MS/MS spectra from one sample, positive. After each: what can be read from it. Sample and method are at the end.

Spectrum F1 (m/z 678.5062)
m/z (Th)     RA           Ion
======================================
619.359      15
579.522      15
539.462      14
538.494      61
537.486      100          C34H65O4+
395.163      15
379.414      15
350.354      14
326.237      13
285.819      13
254.247      16           C16H32NO+
187.142      15
166.086      14           C9H12NO2+
165.161      16
162.905      15
124.115      16
117.067      17
95.086       21           C7H11+
ID: phosphatidylethanolamine; PE 31:0; C36H72NO8P; [M+H]+. Elutes at 8.4 min.

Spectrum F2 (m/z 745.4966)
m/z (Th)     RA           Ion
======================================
745.499      8            C38H75NaO10P+ (precursor)
688.551      6
604.576      6
603.585      7
596.816      6
573.487      6
552.500      24
551.506      20           C35H67O4+
429.233      6            C20H39NaO6P+
353.954      6
277.139      6
264.186      7
195.005      100
184.078      9
149.130      13
123.117      6            C9H15+
111.110      6
109.102      8
ID: Tentative composition C38H75NaO10P+. Elutes at 7.8 min.

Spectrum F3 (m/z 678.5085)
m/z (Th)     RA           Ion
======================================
616.143      9
565.472      10           C35H66O3P+
538.557      9            C35H72NO2+
538.483      21           C33H64NO4+
537.487      100          C34H65O4+
491.228      11
488.439      9
413.270      20
338.323      10
318.907      10
303.298      11
268.259      10
239.244      18
185.133      9            C14H17+
184.895      10
163.146      10
135.115      20
127.113      11           C8H15O+
ID: phosphatidylethanolamine; PE 31:0; C36H72NO8P; [M+H]+. Sum composition; the individual chains are not resolved. Elutes at 8.4 min.

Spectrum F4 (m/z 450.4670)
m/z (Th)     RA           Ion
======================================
450.461      28           C30H60NO+ (precursor)
448.322      4
370.405      6            C24H52NO+ loss of C6H8
369.396      34
368.389      100          C24H50NO+ loss of C6H10
344.014      4
115.963      3
97.103       4
ID: Composition C30H60NO+; not identified further. (p = 0.90). Elutes at 10.6 min.
Ranked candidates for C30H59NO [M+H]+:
  CCCCCCCCCCCCCCCCCCCCCCCC(=O)NC1CCCCC1 (in silico): 0.10
  none of these: 0.90

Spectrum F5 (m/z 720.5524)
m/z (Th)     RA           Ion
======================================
706.511      27
705.490      27
580.545      17
579.536      39           C37H71O4+
579.365      32
577.518      13           C37H69O4+
552.504      25
551.501      100          C35H67O4+
497.284      13
467.231      16
313.272      21           C19H37O3+
267.269      13           C18H35O+
195.005      22           C5H8O6P+
137.052      12
123.114      17
119.086      12           C9H11+
97.106       14
95.087       16
ID: Lipid: PE 34:0 (C39H78NO8P, [M+H]+). Only the total of carbons and double bonds is known. Elutes at 8.1 min.

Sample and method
Acquired on: maXis
Study design: Fungus gardens of the ant Trachymyrmex septentrionalis were extracted and profiled by LC-MS/MS for metabolomics. Samples are numbered fungus garden extracts with no explicit treatment groups, alongside methanol blanks and standard mixes.
Method: C18 UHPLC, maXis Q-TOF ESI
Run type: blank
Data set: 20180213 NSF FGA metadata MassIVE
